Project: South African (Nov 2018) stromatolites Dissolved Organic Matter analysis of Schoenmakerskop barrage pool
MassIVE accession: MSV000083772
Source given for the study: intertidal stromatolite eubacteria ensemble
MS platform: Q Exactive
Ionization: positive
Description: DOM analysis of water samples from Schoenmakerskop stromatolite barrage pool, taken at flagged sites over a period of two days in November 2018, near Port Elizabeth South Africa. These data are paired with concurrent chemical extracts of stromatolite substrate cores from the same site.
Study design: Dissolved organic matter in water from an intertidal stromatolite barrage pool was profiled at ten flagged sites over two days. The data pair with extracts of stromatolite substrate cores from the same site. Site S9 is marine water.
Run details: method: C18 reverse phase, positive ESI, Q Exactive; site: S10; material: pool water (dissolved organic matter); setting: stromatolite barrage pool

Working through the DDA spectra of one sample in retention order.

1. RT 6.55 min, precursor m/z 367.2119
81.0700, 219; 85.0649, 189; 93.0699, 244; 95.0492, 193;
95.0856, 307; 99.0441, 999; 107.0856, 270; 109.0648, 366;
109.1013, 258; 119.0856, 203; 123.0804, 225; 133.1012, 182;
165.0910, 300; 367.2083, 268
Composition C20H31O6+; not identified further. Confidence 0.98.
Peaks:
- 81.0700: C6H9+
- 85.0649: C5H9O+
- 93.0699: C7H9+
- 95.0492: C6H7O+
- 95.0856: C7H11+
- 99.0441: C5H7O2+
- 107.0856: C8H11+
- 109.0648: C7H9O+
- 109.1013: C8H13+
- 119.0856: C9H11+
- 123.0804: C8H11O+
- 133.1012: C10H13+
- 165.0910: C10H13O2+
- 367.2083: C20H31O6+ (precursor)

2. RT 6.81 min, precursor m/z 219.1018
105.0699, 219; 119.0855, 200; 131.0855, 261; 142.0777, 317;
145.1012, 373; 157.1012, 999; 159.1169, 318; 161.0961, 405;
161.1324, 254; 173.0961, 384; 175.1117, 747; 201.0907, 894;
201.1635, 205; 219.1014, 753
Composition C13H15O3+; not identified further. Confidence 1.00.
Peaks:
- 105.0699: C8H9+ (loss of C5H6O3)
- 119.0855: C9H11+ (loss of C4H4O3)
- 131.0855: C10H11+ (loss of C3H4O3)
- 142.0777: C11H10+•
- 145.1012: C11H13+ (loss of C2H2O3)
- 157.1012: C12H13+ (loss of CH2O3)
- 161.0961: C11H13O+ (loss of C2H2O2)
- 173.0961: C12H13O+ (loss of CH2O2)
- 175.1117: C12H15O+ (loss of CO2)
- 201.0907: C13H13O2+ (loss of H2O)
- 219.1014: C13H15O3+ (precursor)

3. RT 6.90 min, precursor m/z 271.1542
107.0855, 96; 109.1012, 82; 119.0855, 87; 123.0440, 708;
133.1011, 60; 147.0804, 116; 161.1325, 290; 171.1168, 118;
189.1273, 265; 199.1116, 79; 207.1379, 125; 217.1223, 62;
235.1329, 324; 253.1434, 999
Composition C14H23O5+; not identified further. Confidence 1.00.
Peaks:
- 107.0855: C8H11+ (loss of C6H12O5)
- 109.1012: C8H13+ (loss of C6H10O5)
- 119.0855: C9H11+ (loss of C5H12O5)
- 123.0440: C7H7O2+ (loss of C7H16O3)
- 133.1011: C10H13+ (loss of C4H10O5)
- 147.0804: C10H11O+ (loss of C4H12O4)
- 161.1325: C12H17+ (loss of C2H6O5)
- 171.1168: C13H15+ (loss of CH8O5)
- 189.1273: C13H17O+ (loss of CH6O4)
- 199.1116: C14H15O+ (loss of H8O4)
- 207.1379: C13H19O2+ (loss of CH2O2 + H2O)
- 217.1223: C14H17O2+ (loss of 3 H2O)
- 235.1329: C14H19O3+ (loss of 2 H2O)
- 253.1434: C14H21O4+ (loss of H2O)

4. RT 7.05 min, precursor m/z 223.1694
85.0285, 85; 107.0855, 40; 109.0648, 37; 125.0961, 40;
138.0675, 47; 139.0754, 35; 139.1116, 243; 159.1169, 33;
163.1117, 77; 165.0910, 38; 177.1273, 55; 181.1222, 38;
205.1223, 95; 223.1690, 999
C14H23O2+; most likely C14H22O2 as [M+H]+. No structure assigned. Confidence 0.98.
Peaks:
- 85.0285: C4H5O2+ (loss of C10H18)
- 107.0855: C8H11+ (loss of C6H12O2)
- 109.0648: C7H9O+ (loss of C7H14O)
- 125.0961: C8H13O+ (loss of C6H10O)
- 138.0675: C8H10O2+•
- 139.0754: C8H11O2+ (loss of C6H12)
- 139.1116: C9H15O+ (loss of C5H8O)
- 159.1169: C12H15+ (loss of C2H8O2)
- 163.1117: C11H15O+ (loss of C3H8O)
- 165.0910: C10H13O2+ (loss of C4H10)
- 177.1273: C12H17O+ (loss of C2H6O)
- 181.1222: C11H17O2+ (loss of C3H6)
- 223.1690: C14H23O2+ (precursor)

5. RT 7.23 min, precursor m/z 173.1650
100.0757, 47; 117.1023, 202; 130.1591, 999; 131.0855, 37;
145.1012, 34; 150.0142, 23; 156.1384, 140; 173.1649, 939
C9H21N2O+; most likely C9H20N2O as [M+H]+. No structure assigned. Likely class: Organic carbonic acids and derivatives. Confidence 0.99.
Chance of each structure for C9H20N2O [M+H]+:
- 1,1-dibutylurea, CCCCN(CCCC)C(N)=O (0.46)
- other (0.54)
Peaks:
- 100.0757: C5H10NO+ (loss of C4H11N)
- 117.1023: C5H13N2O+ (loss of C4H8)
- 130.1591: C8H20N+ (loss of HNCO)
- 156.1384: C9H18NO+ (loss of NH3)
- 173.1649: C9H21N2O+ (precursor)

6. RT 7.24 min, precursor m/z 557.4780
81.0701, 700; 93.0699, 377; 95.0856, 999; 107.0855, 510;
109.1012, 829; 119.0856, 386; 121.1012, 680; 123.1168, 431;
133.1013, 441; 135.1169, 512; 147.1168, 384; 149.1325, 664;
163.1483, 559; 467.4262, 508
Formula C33H64O6 ([M+H]+), rings plus double bonds: 2. No structure assigned.
Peaks:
- 81.0701: C6H9+
- 93.0699: C7H9+
- 95.0856: C7H11+
- 107.0855: C8H11+
- 109.1012: C8H13+
- 119.0856: C9H11+
- 123.1168: C9H15+
- 133.1013: C10H13+
- 135.1169: C10H15+
- 147.1168: C11H15+
- 149.1325: C11H17+
- 163.1483: C12H19+
- 467.4262: C33H55O+ (loss of H10O5)

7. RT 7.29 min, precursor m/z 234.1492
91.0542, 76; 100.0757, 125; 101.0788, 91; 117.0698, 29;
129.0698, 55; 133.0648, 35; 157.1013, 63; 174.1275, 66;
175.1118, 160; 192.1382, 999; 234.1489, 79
Composition C14H20NO2+; not identified further. Confidence 1.00.
Peaks:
- 91.0542: C7H7+ (loss of C7H13NO2)
- 100.0757: C5H10NO+ (loss of C9H10O)
- 129.0698: C10H9+ (loss of C4H11NO2)
- 157.1013: C12H13+ (loss of C2H7NO2)
- 174.1275: C12H16N+ (loss of C2H4O2)
- 175.1118: C12H15O+ (loss of C2H5NO)
- 192.1382: C12H18NO+ (loss of C2H2O)
- 234.1489: C14H20NO2+ (precursor)

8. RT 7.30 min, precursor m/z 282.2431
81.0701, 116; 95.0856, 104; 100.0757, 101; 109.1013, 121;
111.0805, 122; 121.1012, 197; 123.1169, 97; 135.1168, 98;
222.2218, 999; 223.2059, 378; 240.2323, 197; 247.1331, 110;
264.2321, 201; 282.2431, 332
Composition C17H32NO2+; not identified further. Confidence 0.99.
Peaks:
- 81.0701: C6H9+
- 95.0856: C7H11+ (loss of C10H21NO2)
- 100.0757: C5H10NO+ (loss of C12H22O)
- 109.1013: C8H13+ (loss of C9H19NO2)
- 111.0805: C7H11O+ (loss of C10H21NO)
- 123.1169: C9H15+ (loss of C8H17NO2)
- 135.1168: C10H15+ (loss of C7H17NO2)
- 222.2218: C15H28N+ (loss of C2H4O2)
- 223.2059: C15H27O+ (loss of C2H5NO)
- 240.2323: C15H30NO+ (loss of C2H2O)
- 264.2321: C17H30NO+ (loss of H2O)
- 282.2431: C17H32NO2+ (precursor)

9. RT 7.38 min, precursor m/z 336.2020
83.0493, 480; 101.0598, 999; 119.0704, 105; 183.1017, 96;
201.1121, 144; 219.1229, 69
Composition C15H30NO7+; not identified further. Confidence 1.00.
Peaks:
- 83.0493: C5H7O+
- 101.0598: C5H9O2+
- 119.0704: C5H11O3+
- 183.1017: C10H15O3+ (loss of C5H15NO4)
- 201.1121: C10H17O4+ (loss of C5H13NO3)
- 219.1229: C10H19O5+ (loss of C5H11NO2)

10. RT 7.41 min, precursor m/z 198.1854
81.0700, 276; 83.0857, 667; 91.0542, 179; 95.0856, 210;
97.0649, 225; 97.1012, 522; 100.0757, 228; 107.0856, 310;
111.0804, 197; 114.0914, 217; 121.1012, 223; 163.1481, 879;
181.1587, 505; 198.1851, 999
Composition C12H24NO+; not identified further. Confidence 1.00.
Peaks:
- 81.0700: C6H9+ (loss of C6H15NO)
- 83.0857: C6H11+ (loss of C6H13NO)
- 91.0542: C7H7+ (loss of C5H17NO)
- 95.0856: C7H11+ (loss of C5H13NO)
- 97.0649: C6H9O+ (loss of C6H15N)
- 97.1012: C7H13+ (loss of C5H11NO)
- 100.0757: C5H10NO+ (loss of C7H14)
- 107.0856: C8H11+ (loss of C4H13NO)
- 111.0804: C7H11O+ (loss of C5H13N)
- 114.0914: C6H12NO+ (loss of C6H12)
- 163.1481: C12H19+ (loss of H2O + NH3)
- 181.1587: C12H21O+ (loss of NH3)
- 198.1851: C12H24NO+ (precursor)

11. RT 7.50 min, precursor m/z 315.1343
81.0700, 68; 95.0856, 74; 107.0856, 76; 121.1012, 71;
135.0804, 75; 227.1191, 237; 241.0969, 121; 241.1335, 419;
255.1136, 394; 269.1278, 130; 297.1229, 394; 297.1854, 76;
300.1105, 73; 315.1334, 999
Composition C17H19N2O4+; not identified further. Confidence 0.99.
Peaks:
- 81.0700: C6H9+
- 95.0856: C7H11+
- 107.0856: C8H11+
- 135.0804: C9H11O+ (loss of C8H8N2O3)
- 241.0969: C14H13N2O2+ (loss of C3H6O2)
- 241.1335: C15H17N2O+ (loss of C2H2O3)
- 255.1136: C15H15N2O2+ (loss of C2H4O2)
- 269.1278: C16H17N2O2+ (loss of CH2O2)
- 297.1229: C17H17N2O3+ (loss of H2O)
- 300.1105: C16H16N2O4+•
- 315.1334: C17H19N2O4+ (precursor)

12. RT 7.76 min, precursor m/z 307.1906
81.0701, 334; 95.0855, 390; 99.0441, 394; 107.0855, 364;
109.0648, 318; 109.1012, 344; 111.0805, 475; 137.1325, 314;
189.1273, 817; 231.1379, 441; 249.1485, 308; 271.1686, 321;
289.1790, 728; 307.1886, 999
Unknown.

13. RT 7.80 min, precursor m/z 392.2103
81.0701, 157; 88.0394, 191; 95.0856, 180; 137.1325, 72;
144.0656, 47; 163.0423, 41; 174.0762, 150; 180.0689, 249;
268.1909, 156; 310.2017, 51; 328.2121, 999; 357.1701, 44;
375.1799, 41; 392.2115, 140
C18H34NO6S+; most likely C18H33NO6S as [M+H]+. No structure assigned. Confidence 0.77.
Peaks:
- 81.0701: C6H9+
- 88.0394: C3H6NO2+
- 95.0856: C7H11+
- 137.1325: C10H17+
- 144.0656: C6H10NO3+
- 163.0423: C6H11O3S+
- 174.0762: C7H12NO4+
- 180.0689: C6H14NO3S+
- 268.1909: C15H26NO3+ (loss of C3H8O3S)
- 310.2017: C17H28NO4+ (loss of CH6O2S)
- 328.2121: C17H30NO5+ (loss of CH4OS)
- 392.2115: C18H34NO6S+ (precursor)

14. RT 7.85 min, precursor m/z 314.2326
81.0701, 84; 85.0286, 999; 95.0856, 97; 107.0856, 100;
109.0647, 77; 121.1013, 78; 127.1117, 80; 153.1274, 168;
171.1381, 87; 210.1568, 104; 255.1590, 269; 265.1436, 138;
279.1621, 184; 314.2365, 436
Composition C17H32NO4+; not identified further. Likely class: Fatty Acyls. Confidence 1.00.
Peaks:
- 81.0701: C6H9+
- 85.0286: C4H5O2+
- 95.0856: C7H11+
- 107.0856: C8H11+
- 109.0647: C7H9O+
- 127.1117: C8H15O+ (loss of C9H17NO3)
- 153.1274: C10H17O+ (loss of C7H15NO3)
- 171.1381: C10H19O2+ (loss of C7H13NO2)
- 255.1590: C14H23O4+ (loss of C3H9N)

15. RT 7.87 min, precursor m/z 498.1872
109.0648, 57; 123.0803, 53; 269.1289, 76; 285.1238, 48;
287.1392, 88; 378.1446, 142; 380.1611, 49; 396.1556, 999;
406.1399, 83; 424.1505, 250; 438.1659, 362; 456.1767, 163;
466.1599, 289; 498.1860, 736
C25H28N3O8+; most likely C25H27N3O8 as [M+H]+. No structure assigned. Confidence 0.96.
Peaks:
- 109.0648: C7H9O+
- 123.0803: C8H11O+
- 269.1289: C16H17N2O2+
- 285.1238: C16H17N2O3+
- 287.1392: C16H19N2O3+
- 378.1446: C21H20N3O4+ (loss of C4H8O4)
- 380.1611: C21H22N3O4+ (loss of C4H6O4)
- 396.1556: C21H22N3O5+ (loss of C4H6O3)
- 406.1399: C22H20N3O5+ (loss of C3H8O3)
- 424.1505: C22H22N3O6+ (loss of C3H6O2)
- 438.1659: C23H24N3O6+ (loss of C2H4O2)
- 456.1767: C23H26N3O7+ (loss of C2H2O)
- 466.1599: C24H24N3O7+ (loss of CH4O)
- 498.1860: C25H28N3O8+ (precursor)

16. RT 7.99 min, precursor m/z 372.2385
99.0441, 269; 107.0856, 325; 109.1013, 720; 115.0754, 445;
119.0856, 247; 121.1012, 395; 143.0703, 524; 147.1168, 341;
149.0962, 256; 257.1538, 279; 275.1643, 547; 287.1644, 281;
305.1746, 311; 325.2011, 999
C19H34NO6+; most likely C19H30O6 as [M+NH4]+. No structure assigned. Confidence 0.97.
Peaks:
- 99.0441: C5H7O2+
- 107.0856: C8H11+
- 109.1013: C8H13+
- 115.0754: C6H11O2+
- 119.0856: C9H11+
- 143.0703: C7H11O3+
- 147.1168: C11H15+
- 149.0962: C10H13O+
- 257.1538: C17H21O2+ (loss of C2H13NO4)
- 275.1643: C17H23O3+ (loss of C2H11NO3)
- 287.1644: C18H23O3+ (loss of CH11NO3)
- 305.1746: C18H25O4+ (loss of CH9NO2)
- 325.2011: C18H29O5+ (loss of CH5NO)

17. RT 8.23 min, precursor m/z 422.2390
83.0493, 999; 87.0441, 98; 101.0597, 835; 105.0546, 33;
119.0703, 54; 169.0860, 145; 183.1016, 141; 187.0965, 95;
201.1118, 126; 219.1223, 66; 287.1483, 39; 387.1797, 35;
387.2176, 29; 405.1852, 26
C19H36NO9+; most likely C19H32O9 as [M+NH4]+. No structure assigned. Confidence 0.96.
Peaks:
- 83.0493: C5H7O+
- 87.0441: C4H7O2+
- 101.0597: C5H9O2+
- 119.0703: C5H11O3+
- 169.0860: C9H13O3+
- 183.1016: C10H15O3+
- 187.0965: C9H15O4+
- 201.1118: C10H17O4+
- 219.1223: C10H19O5+

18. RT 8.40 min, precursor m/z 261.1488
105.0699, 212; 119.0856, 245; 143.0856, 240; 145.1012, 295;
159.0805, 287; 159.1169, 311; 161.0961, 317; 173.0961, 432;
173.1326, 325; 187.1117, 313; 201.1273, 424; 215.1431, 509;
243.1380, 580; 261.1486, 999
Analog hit: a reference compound | C=C1C(=O)OC2C1CCC(C)C(CCC(=O)O)C2(C)O | [M+H-2H2O]+ | delta +14.0157 | +CH2. (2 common, 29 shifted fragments) That gives C16H21O3+. The formula is firmer than the structure.
Peaks:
- 105.0699: C8H9+ (loss of C8H12O3)
- 119.0856: C9H11+ (loss of C7H10O3)
- 143.0856: C11H11+ (loss of C5H10O3)
- 145.1012: C11H13+ (loss of C5H8O3)
- 159.0805: C11H11O+ (loss of C5H10O2)
- 159.1169: C12H15+ (loss of C4H6O3)
- 161.0961: C11H13O+ (loss of C5H8O2)
- 173.0961: C12H13O+ (loss of C4H8O2)
- 173.1326: C13H17+ (loss of C3H4O3)
- 187.1117: C13H15O+ (loss of C3H6O2)
- 201.1273: C14H17O+ (loss of C2H4O2)
- 215.1431: C15H19O+ (loss of CH2O2)
- 243.1380: C16H19O2+ (loss of H2O)
- 261.1486: C16H21O3+ (precursor)

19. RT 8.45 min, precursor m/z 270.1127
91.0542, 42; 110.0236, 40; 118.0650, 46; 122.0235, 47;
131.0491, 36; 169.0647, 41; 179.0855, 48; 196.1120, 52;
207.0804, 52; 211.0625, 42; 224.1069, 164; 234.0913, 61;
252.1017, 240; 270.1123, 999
C16H16NO3+; most likely C16H15NO3 as [M+H]+. No structure assigned. Confidence 0.92.
Peaks:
- 91.0542: C7H7+ (loss of C9H9NO3)
- 110.0236: C5H4NO2+ (loss of C11H12O)
- 118.0650: C8H8N+ (loss of C8H8O3)
- 122.0235: C6H4NO2+ (loss of C10H12O)
- 131.0491: C9H7O+ (loss of C7H9NO2)
- 169.0647: C12H9O+ (loss of C4H7NO2)
- 179.0855: C14H11+ (loss of C2H5NO3)
- 196.1120: C14H14N+ (loss of C2H2O3)
- 207.0804: C15H11O+ (loss of CH5NO2)
- 211.0625: C13H9NO2+•
- 224.1069: C15H14NO+ (loss of CH2O2)
- 234.0913: C16H12NO+ (loss of 2 H2O)
- 252.1017: C16H14NO2+ (loss of H2O)
- 270.1123: C16H16NO3+ (precursor)

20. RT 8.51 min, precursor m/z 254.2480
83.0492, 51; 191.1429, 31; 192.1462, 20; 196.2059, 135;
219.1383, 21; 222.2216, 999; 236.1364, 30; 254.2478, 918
Composition C16H32NO+; not identified further. Confidence 0.97.
Peaks:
- 83.0492: C5H7O+ (loss of C11H25N)
- 196.2059: C13H26N+ (loss of C3H6O)
- 222.2216: C15H28N+ (loss of CH4O)
- 254.2478: C16H32NO+ (precursor)
